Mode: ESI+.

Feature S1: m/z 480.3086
> 50 % | 58.0657 [C3H8N+] 339.2897 [C21H39O3+ (C2H8NO4P lost)]
15–50 % | 325.2738 [C20H37O3+ (C3H10NO4P lost)]
≤ 15 % | 57.0341 [C3H5O+] 67.0547 [C5H7+] 69.0703 [C5H9+] 71.0861 [C5H11+] 81.0702 [C6H9+] 83.0857 [C6H11+] 88.0396 [C3H6NO2+] 95.0857 [C7H11+] 97.1012 [C7H13+] 109.1012 [C8H13+] 111.1168 [C8H15+] 121.1014 155.0103 [C3H8O5P+] 160.0803 178.1645 192.1095 204.2574
Call: lysophosphatidylethanolamine; LPE 18:1; C23H46NO7P; [M+H]+. It comes off at 377 s.

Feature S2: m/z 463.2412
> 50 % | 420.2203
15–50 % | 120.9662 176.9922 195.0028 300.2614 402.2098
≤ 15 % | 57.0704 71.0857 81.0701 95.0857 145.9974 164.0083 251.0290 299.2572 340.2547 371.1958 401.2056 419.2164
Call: No annotation. It comes off at 354 s.

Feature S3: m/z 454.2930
> 50 % | 313.2736 [C19H37O3+ (C2H8NO4P lost)]
15–50 % | 57.0704 [C4H9+] 71.0858 [C5H11+] 155.0104 [C3H8O5P+]
≤ 15 % | 55.0547 57.0339 [C3H5O+] 67.0545 69.0702 [C5H9+] 81.0700 [C6H9+] 83.0857 [C6H11+] 85.1013 [C6H13+] 95.0855 [C7H11+] 97.1013 [C7H13+] 98.9842 [H4O4P+] 109.1012 [C8H13+] 111.1168 123.1166 173.0210 [C3H10O6P+] 229.0473 [C6H14O7P+] 239.2372 257.2477 [C16H33O2+ (C5H12NO5P lost)] 282.2786
Call: [M+H]+ of LPE 16:0, C21H44NO7P (rule-based lipid annotation). It comes off at 366 s.

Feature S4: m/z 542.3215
> 50 % | 104.1070 [C5H14NO+]
15–50 % | 86.0966 [C5H12N+] 146.9819 [C2H5NaO4P+] 483.2479 [C23H41NaO7P+ (C3H9N lost)]
≤ 15 % | 95.0856 337.2734 [C21H37O3+] 437.2050 542.3210 [precursor]
Call: Ion C26H50NNaO7P+, likely [M+Na]+ of C26H50NO7P; structure open. Likely class: Glycerophospholipids. Confidence 0.99. It comes off at 364 s.

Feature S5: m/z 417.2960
> 50 % | 145.0608 [C5H9N2O3+]
15–50 % | 106.0499 [C3H8NO3+] 399.2844 [C21H39N2O5+ (H2O lost)]
≤ 15 % | 55.0549 57.0704 60.0449 [C2H6NO+] 69.0702 [C5H9+] 81.0700 83.0857 [C6H11+] 88.0396 [C3H6NO2+] 95.0855 97.1012 [C7H13+] 107.0854 111.1167 116.0343 [C4H6NO3+] 121.1015 135.1168 163.0714 [C5H11N2O4+] 187.0715 219.2105 237.2213 [C16H29O+ (C5H12N2O5 lost)] 266.2480 [C17H32NO+ (C4H9NO5 lost)] 284.2593 [C17H34NO2+ (C4H7NO4 lost)] 312.2535 [C18H34NO3+ (C3H7NO3 lost)] 381.2746 [C21H37N2O4+ (2 H2O lost)]
Call: Ion C21H41N2O6+, likely [M+H]+ of C21H40N2O6; structure open. Likely class: Carboxylic acids and derivatives. Confidence 0.99. It comes off at 362 s.
Candidates for C21H40N2O6 [M+H]+, with the chance of each: CCCCCCCCCCCCCC(O)CC(=O)NCC(=O)NC(CO)C(=O)O (in silico): 0.15; CC(C)CCCCCCCCCCC(O)CC(=O)NCC(=O)NC(CO)C(=O)O (in silico): 0.06; none of these: 0.79

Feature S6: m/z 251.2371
> 50 % | 81.0701 [C6H9+ (C11H22O lost)] 95.0856 [C7H11+ (C10H20O lost)] 251.2370 [precursor]
15–50 % | 55.0547 [C4H7+ (C13H24O lost)] 67.0546 [C5H7+ (C12H24O lost)] 69.0702 [C5H9+ (C12H22O lost)] 83.0857 [C6H11+ (C11H20O lost)] 97.1012 [C7H13+ (C10H18O lost)] 109.1012 [C8H13+ (C9H18O lost)] 121.1012 123.1168 [C9H15+ (C8H16O lost)] 137.1325 [C10H17+ (C7H14O lost)] 233.2265 [C17H29+ (H2O lost)]
≤ 15 % | 57.0704 [C4H9+ (C13H22O lost)] 71.0860 [C5H11+ (C12H20O lost)] 79.0545 [C6H7+ (C11H24O lost)] 83.0493 [C5H7O+ (C12H24 lost)] 85.0649 85.1014 93.0699 [C7H9+ (C10H22O lost)] 97.0649 [C6H9O+ (C11H22 lost)] 107.0856 [C8H11+ (C9H20O lost)] 111.1170 [C8H15+ (C9H16O lost)] 135.1169 [C10H15+ (C7H16O lost)] 149.1326 [C11H17+ (C6H14O lost)] 151.1481 [C11H19+ (C6H12O lost)] 163.1481 [C12H19+ (C5H12O lost)] 177.1644
Call: The ion is C17H31O+. Confidence 1.00. It comes off at 358 s.

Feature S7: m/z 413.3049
> 50 % | 395.2944 [C27H39O2+ (H2O lost)] 413.3072 [precursor]
15–50 % | 159.1171 [C12H15+]
≤ 15 % | 93.0698 [C7H9+] 95.0857 [C7H11+] 97.1013 [C7H13+] 105.0703 [C8H9+] 107.0858 [C8H11+] 109.1013 [C8H13+] 119.0858 [C9H11+] 121.1015 133.1015 [C10H13+] 135.1171 [C10H15+] 145.1010 [C11H13+] 147.1173 [C11H15+] 157.1019 [C12H13+] 161.1327 [C12H17+] 171.1178 [C13H15+] 173.1332 [C13H17+] 187.1484 [C14H19+] 199.1481 [C15H19+] 213.1646 [C16H21+] 215.1796 [C16H23+ (C11H18O3 lost)] 227.1800 [C17H23+ (C10H18O3 lost)] 253.1947 [C19H25+ (C8H16O3 lost)] 269.1878 287.2018 301.2183
Call: The ion is C27H41O3+. Likely class: Steroids and steroid derivatives. Confidence 1.00. It comes off at 352 s.

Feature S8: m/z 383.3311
> 50 % | 383.3309 [precursor]
15–50 % | 145.1012 [C11H13+]
≤ 15 % | 69.0702 [C5H9+] 81.0701 [C6H9+] 93.0700 [C7H9+] 95.0855 [C7H11+] 98.9841 105.0698 [C8H9+] 107.0857 [C8H11+] 109.1013 [C8H13+] 119.0853 [C9H11+] 121.1013 133.1010 [C10H13+] 147.1167 [C11H15+] 159.1169 [C12H15+] 161.1322 [C12H17+] 171.1167 [C13H15+] 173.1326 [C13H17+] 187.1483 [C14H19+ (C13H24O lost)] 199.1480 [C15H19+ (C12H24O lost)] 201.1637 [C15H21+ (C12H22O lost)] 213.1635 [C16H21+ (C11H22O lost)] 215.1794 [C16H23+ (C11H20O lost)] 227.1799 [C17H23+ (C10H20O lost)] 241.1954 [C18H25+ (C9H18O lost)] 253.1943 [C19H25+ (C8H18O lost)] 255.2112 [C19H27+ (C8H16O lost)] 365.3219
Call: The ion is C27H43O+. Likely class: Steroids and steroid derivatives. Confidence 1.00. It comes off at 362 s.
Candidates, with the chance of each: 7-dehydrodesmosterol, CC(C)=CCCC(C)C1CCC2C3=CC=C4CC(O)CCC4(C)C3CCC21C as [M+H]+: 0.25; cholest-5-ene-3beta,7alpha,26-triol, CC(CO)CCCC(C)C1CCC2C3C(O)C=C4CC(O)CCC4(C)C3CCC12C as [M+H-2H2O]+: 0.08; 24,26-dihydroxycholesterol, CC(CO)C(O)CCC(C)C1CCC2C3CC=C4CC(O)CCC4(C)C3CCC12C as [M+H-2H2O]+: 0.03; none of these: 0.64

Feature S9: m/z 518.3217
> 50 % | 104.1070 [C5H14NO+]
15–50 % | 146.9820 [C2H5NaO4P+] 459.2496 [C21H41NaO7P+ (C3H9N lost)]
≤ 15 % | 78.1093 86.0965 [C5H12N+] 95.0856 [C7H11+] 139.1795 218.8372 238.2516 242.7953 313.2732 [C19H37O3+] 449.0038 518.3243 [precursor]
Call: [M+Na]+ of LPC 16:0, C24H50NO7P; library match, given at the level the spectrum supports. Branching and the place of the chain on the backbone are not determined. It comes off at 378 s.

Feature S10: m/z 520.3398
> 50 % | 104.1070 [C5H14NO+] 184.0733 [C5H15NO4P+]
15–50 % | 86.0965 [C5H12N+]
≤ 15 % | 60.0813 [C3H10N+] 124.9999 [C2H6O4P+] 502.3281 [C26H49NO6P+ (H2O lost)] 520.3388 [precursor]
Call: lysophosphatidylcholine; LPC 18:2; C26H50NO7P; [M+H]+. It comes off at 364 s.

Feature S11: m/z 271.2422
> 50 % | 271.2422 [precursor]
≤ 15 % | 67.0547 [C5H7+] 69.0702 [C5H9+] 81.0700 [C6H9+ (C14H22 lost)] 83.0857 [C6H11+ (C14H20 lost)] 93.0699 [C7H9+ (C13H22 lost)] 95.0855 [C7H11+ (C13H20 lost)] 105.0701 [C8H9+ (C12H22 lost)] 107.0856 [C8H11+ (C12H20 lost)] 109.1010 [C8H13+ (C12H18 lost)] 119.0855 [C9H11+ (C11H20 lost)] 121.1013 123.1167 [C9H15+ (C11H16 lost)] 133.1012 [C10H13+ (C10H18 lost)] 135.1170 [C10H15+ (C10H16 lost)] 145.1010 [C11H13+ (C9H18 lost)] 147.1169 [C11H15+ (C9H16 lost)] 149.1331 [C11H17+ (C9H14 lost)] 159.1165 [C12H15+ (C8H16 lost)] 161.1327 [C12H17+ (C8H14 lost)] 163.1480 [C12H19+ (C8H12 lost)] 173.1322 [C13H17+ (C7H14 lost)] 175.1484 [C13H19+ (C7H12 lost)] 187.1481 [C14H19+ (C6H12 lost)] 189.1632 [C14H21+ (C6H10 lost)] 201.1640 [C15H21+ (C5H10 lost)] 215.1792 [C16H23+ (C4H8 lost)] 229.1949 [C17H25+ (C3H6 lost)]
Call: The ion is C20H31+. Confidence 1.00. It comes off at 376 s.

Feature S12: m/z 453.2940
> 50 % | 453.2936 [precursor]
15–50 % | 128.0319 [C3H7NNaO3+]
≤ 15 % | 60.9285 110.0215 [C3H5NNaO2+] 125.0210 140.0317 [C4H7NNaO3+] 174.8311 227.0652 247.9296 299.2589 309.2394 313.2747 [C19H37O3+ (C3H5N2NaO3 lost)] 348.2524 [C21H34NO3+ (CH8NNaO3 lost)] 366.2614 [C19H37NNaO4+ (C3H5NO2 lost)] 391.2943 [C21H40N2NaO3+ (CH2O3 lost)] 435.2811
Call: Ion C22H42N2NaO6+, likely [M+Na]+ of C22H42N2O6; structure open. Likely class: Carboxylic acids and derivatives. Confidence 1.00. It comes off at 378 s.
Candidates for C22H42N2O6 [M+Na]+, with the chance of each: N-3-hydroxy-13-methyl-hexadecanoyl glycyl-serine, CC(C)CCCCCCCCCCCC(O)CC(=O)NCC(=O)NC(CO)C(=O)O: 0.44; CCCCCCCCCCCCCCC(O)CC(=O)NCC(=O)NC(CO)C(=O)O (in silico): 0.05; none of these: 0.51

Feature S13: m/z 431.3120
> 50 % | 145.0608 [C5H9N2O3+]
15–50 % | 106.0499 [C3H8NO3+] 116.0342 [C4H6NO3+] 280.2635 [C18H34NO+ (C4H9NO5 lost)] 326.2690 [C19H36NO3+ (C3H7NO3 lost)] 413.3010 [C22H41N2O5+ (H2O lost)]
≤ 15 % | 57.0704 60.0449 [C2H6NO+] 69.0702 81.0701 83.0857 [C6H11+] 88.0395 95.0855 97.1013 109.1010 121.1010 135.1166 163.0714 [C5H11N2O4+] 187.0715 233.2266 251.2374 255.2107 273.2218 298.2741 [C18H36NO2+ (C4H7NO4 lost)] 395.2904 [C22H39N2O4+ (2 H2O lost)]
Call: Ion C22H43N2O6+, likely [M+H]+ of C22H42N2O6; structure open. Likely class: Carboxylic acids and derivatives. Confidence 0.99. It comes off at 377 s.
Candidates for C22H42N2O6 [M+H]+, with the chance of each: N-3-hydroxy-13-methyl-hexadecanoyl glycyl-serine, CC(C)CCCCCCCCCCCC(O)CC(=O)NCC(=O)NC(CO)C(=O)O: 0.30; CCCCCCCCCCCCCCC(O)CC(=O)NCC(=O)NC(CO)C(=O)O (in silico): 0.03; CCCC(C)CCCCCCCCCC(O)CC(=O)NCC(=O)NC(CO)C(=O)O: 0.03; none of these: 0.64

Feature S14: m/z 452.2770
> 50 % | 311.2584 [C19H35O3+ (C2H8NO4P lost)]
15–50 % | 62.0605 [C2H8NO+]
≤ 15 % | 58.0861 67.0550 [C5H7+] 69.0701 [C5H9+] 81.0701 [C6H9+] 83.0854 [C6H11+] 95.0854 [C7H11+] 97.1011 [C7H13+] 101.1319 [C7H17+] 121.1012 155.0101 [C3H8O5P+] 251.9751 280.2639 [C18H34NO+ (C3H9O6P lost)] 298.2470 299.2578 [C18H35O3+ (C3H8NO4P lost)] 368.2741
Call: LPE 16:1, C21H42NO7P, [M+H]+; lysophosphatidylethanolamine by its class-specific fragments. The chain is known only by its carbons and double bonds. It comes off at 353 s.

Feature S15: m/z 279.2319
> 50 % | 67.0546 [C5H7+] 81.0701 [C6H9+ (C12H22O2 lost)] 95.0856 [C7H11+ (C11H20O2 lost)]
15–50 % | 109.1012 [C8H13+ (C10H18O2 lost)] 123.1169 [C9H15+ (C9H16O2 lost)] 137.1325 [C10H17+ (C8H14O2 lost)] 279.2319 [precursor]
≤ 15 % | 55.0548 [C4H7+] 69.0702 [C5H9+] 79.0544 [C6H7+] 83.0857 [C6H11+ (C12H20O2 lost)] 93.0700 [C7H9+ (C11H22O2 lost)] 97.1012 [C7H13+ (C11H18O2 lost)] 107.0857 [C8H11+ (C10H20O2 lost)] 121.1013 131.0855 [C10H11+ (C8H20O2 lost)] 133.1016 [C10H13+ (C8H18O2 lost)] 135.1168 [C10H15+ (C8H16O2 lost)] 145.1012 [C11H13+ (C7H18O2 lost)] 147.1169 [C11H15+ (C7H16O2 lost)] 149.1327 [C11H17+ (C7H14O2 lost)] 151.1479 [C11H19+ (C7H12O2 lost)] 159.1170 173.1326 177.1273 [C12H17O+ (C6H14O lost)] 187.1484 209.1534 [C13H21O2+ (C5H10 lost)] 261.2215 [C18H29O+ (H2O lost)]
Call: The ion is C18H31O2+. Likely class: Fatty Acyls. Confidence 1.00. It comes off at 365 s.

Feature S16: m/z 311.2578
> 50 % | 311.2583 [precursor]
15–50 % | 69.0702 [C5H9+] 81.0702 [C6H9+] 83.0855 [C6H11+] 95.0855 [C7H11+] 97.1012 [C7H13+]
≤ 15 % | 55.0183 [C3H3O+] 55.0547 [C4H7+] 57.0340 [C3H5O+] 57.0704 [C4H9+] 67.0545 [C5H7+] 71.0857 [C5H11+] 73.0286 [C3H5O2+] 79.0544 [C6H7+] 93.0701 [C7H9+] 107.0855 [C8H11+] 109.1012 [C8H13+] 121.1011 123.1169 [C9H15+ (C10H20O3 lost)] 125.0962 [C8H13O+ (C11H22O2 lost)] 129.0547 [C6H9O3+ (C13H26 lost)] 135.1166 [C10H15+ (C9H20O3 lost)] 137.0954 [C9H13O+ (C10H22O2 lost)] 149.1322 [C11H17+ (C8H18O3 lost)] 237.2219 [C16H29O+ (C3H6O2 lost)] 255.2323 [C16H31O2+ (C3H4O lost)] 265.2162 [C17H29O2+ (C2H6O lost)] 293.2120
Call: The ion is C19H35O3+. Likely class: Glycerolipids. Confidence 1.00. It comes off at 375 s.

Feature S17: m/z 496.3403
> 50 % | 104.1071 [C5H14NO+] 184.0735 [C5H15NO4P+]
15–50 % | 86.0966 [C5H12N+]
≤ 15 % | 60.0812 [C3H10N+] 124.9999 [C2H6O4P+] 313.2755 478.3295 [C24H49NO6P+ (H2O lost)] 496.3416 [precursor]
Call: Lipid: LPC 16:0 (C24H50NO7P, [M+H]+). The spectrum gives chain length, not branching or attachment site. It comes off at 378 s.

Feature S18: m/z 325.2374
> 50 % | 279.2320 [C18H31O2+ (CH2O2 lost)] 307.2269 [C19H31O3+ (H2O lost)]
≤ 15 % | 55.0549 57.0704 [C4H9+] 67.0546 69.0702 [C5H9+] 71.0858 [C5H11+] 81.0700 [C6H9+] 83.0857 [C6H11+] 93.0699 95.0856 [C7H11+] 97.1014 [C7H13+] 107.0856 111.0439 111.1165 125.0595 [C7H9O2+] 127.0753 139.0755 [C8H11O2+ (C11H22O2 lost)] 141.0907 153.1276 167.1065 [C10H15O2+ (C9H18O2 lost)] 167.1433 [C11H19O+ (C8H14O3 lost)] 181.1224 [C11H17O2+ (C8H16O2 lost)] 181.1581 195.1384 209.1538 [C13H21O2+ (C6H12O2 lost)] 223.1699 [C14H23O2+ (C5H10O2 lost)] 251.2371 [C17H31O+ (C2H2O3 lost)]
Call: Ion C19H33O4+, likely [M+H]+ of C19H32O4; structure open. Confidence 0.96. It comes off at 366 s.

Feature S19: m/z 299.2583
> 50 % | 299.2579 [precursor]
15–50 % | 57.0704 [C4H9+] 71.0858 [C5H11+] 85.1013 [C6H13+] 95.0856 [C7H11+]
≤ 15 % | 55.0547 [C4H7+] 57.0339 [C3H5O+] 67.0545 [C5H7+] 69.0702 [C5H9+] 81.0701 [C6H9+] 83.0856 [C6H11+] 84.0805 97.1011 [C7H13+] 109.1012 [C8H13+ (C10H22O3 lost)] 111.1164 [C8H15+ (C10H20O3 lost)] 123.1167 [C9H15+ (C9H20O3 lost)] 135.1173 [C10H15+ (C8H20O3 lost)] 243.2309 253.1939 279.2959 282.2782
Call: The ion is C18H35O3+. Likely class: Glycerolipids. Confidence 1.00. It comes off at 359 s.

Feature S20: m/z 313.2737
> 50 % | 313.2732 [precursor]
15–50 % | 57.0341 [C3H5O+] 57.0704 [C4H9+] 71.0858 [C5H11+] 81.0700 [C6H9+] 83.0855 [C6H11+] 85.1013 [C6H13+] 95.0855 [C7H11+]
≤ 15 % | 55.0548 [C4H7+] 67.0547 [C5H7+] 69.0701 [C5H9+] 97.1012 [C7H13+] 109.1012 [C8H13+] 117.0909 [C6H13O2+ (C13H24O lost)] 123.1166 [C9H15+ (C10H22O3 lost)] 135.1171 [C10H15+ (C9H22O3 lost)] 137.1322 [C10H17+ (C9H20O3 lost)] 238.2237 257.2451 295.2179
Call: The ion is C19H37O3+. Likely class: Glycerolipids. Possibly formed in the source. Confidence 1.00. It comes off at 363 s.

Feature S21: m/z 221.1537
> 50 % | 105.0698 [C8H9+ (C6H12O2 lost)] 119.0855 [C9H11+ (C5H10O2 lost)] 161.1326 [C12H17+ (C2H4O2 lost)] 221.1537 [precursor]
15–50 % | 69.0702 [C5H9+ (C9H12O2 lost)] 79.0545 [C6H7+ (C8H14O2 lost)] 81.0701 [C6H9+ (C8H12O2 lost)] 91.0541 [C7H7+ (C7H14O2 lost)] 93.0699 [C7H9+ (C7H12O2 lost)] 95.0856 [C7H11+ (C7H10O2 lost)] 107.0854 [C8H11+ (C6H10O2 lost)] 121.1009 131.0856 [C10H11+ (C4H10O2 lost)] 133.1012 [C10H13+ (C4H8O2 lost)] 143.0854 [C11H11+ (C3H10O2 lost)] 147.0804 [C10H11O+ (C4H10O lost)] 147.1171 [C11H15+ (C3H6O2 lost)] 159.1170 [C12H15+ (C2H6O2 lost)] 161.0961 [C11H13O+ (C3H8O lost)] 175.1117 [C12H15O+ (C2H6O lost)] 175.1483 [C13H19+ (CH2O2 lost)] 185.1326 [C14H17+ (2 H2O lost)] 203.1430 [C14H19O+ (H2O lost)]
≤ 15 % | 55.0547 [C4H7+ (C10H14O2 lost)] 67.0546 [C5H7+ (C9H14O2 lost)] 117.0697 [C9H9+ (C5H12O2 lost)] 129.0700 165.0908 [C10H13O2+ (C4H8 lost)]
Call: The ion is C14H21O2+. Confidence 1.00. It comes off at 375 s.

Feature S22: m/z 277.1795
> 50 % | 137.0598 [C8H9O2+ (C9H16O lost)]
15–50 % | 81.0701 [C6H9+ (C11H16O3 lost)] 95.0856 [C7H11+ (C10H14O3 lost)] 245.1481 277.1785 [precursor]
≤ 15 % | 67.0546 [C5H7+] 69.0703 [C5H9+] 79.0544 [C6H7+ (C11H18O3 lost)] 83.0855 [C6H11+ (C11H14O3 lost)] 93.0699 [C7H9+ (C10H16O3 lost)] 105.0701 [C8H9+ (C9H16O3 lost)] 107.0856 [C8H11+ (C9H14O3 lost)] 109.0648 [C7H9O+ (C10H16O2 lost)] 109.1014 [C8H13+ (C9H12O3 lost)] 111.0440 [C6H7O2+ (C11H18O lost)] 121.1011 133.1014 [C10H13+ (C7H12O3 lost)] 135.1170 [C10H15+ (C7H10O3 lost)] 147.1170 [C11H15+ (C6H10O3 lost)] 149.0963 [C10H13O+ (C7H12O2 lost)] 149.1324 [C11H17+ (C6H8O3 lost)] 161.0956 [C11H13O+ (C6H12O2 lost)] 163.1115 [C11H15O+ (C6H10O2 lost)] 175.1118 [C12H15O+ (C5H10O2 lost)] 203.1797 [C15H23+ (C2H2O3 lost)] 231.1745 [C16H23O+ (CH2O2 lost)] 236.1422 254.1534
Call: The ion is C17H25O3+. Confidence 1.00. It comes off at 351 s.

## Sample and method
Source given for the study: environmental samples
Mass spectrometer: Q Exactive
Method: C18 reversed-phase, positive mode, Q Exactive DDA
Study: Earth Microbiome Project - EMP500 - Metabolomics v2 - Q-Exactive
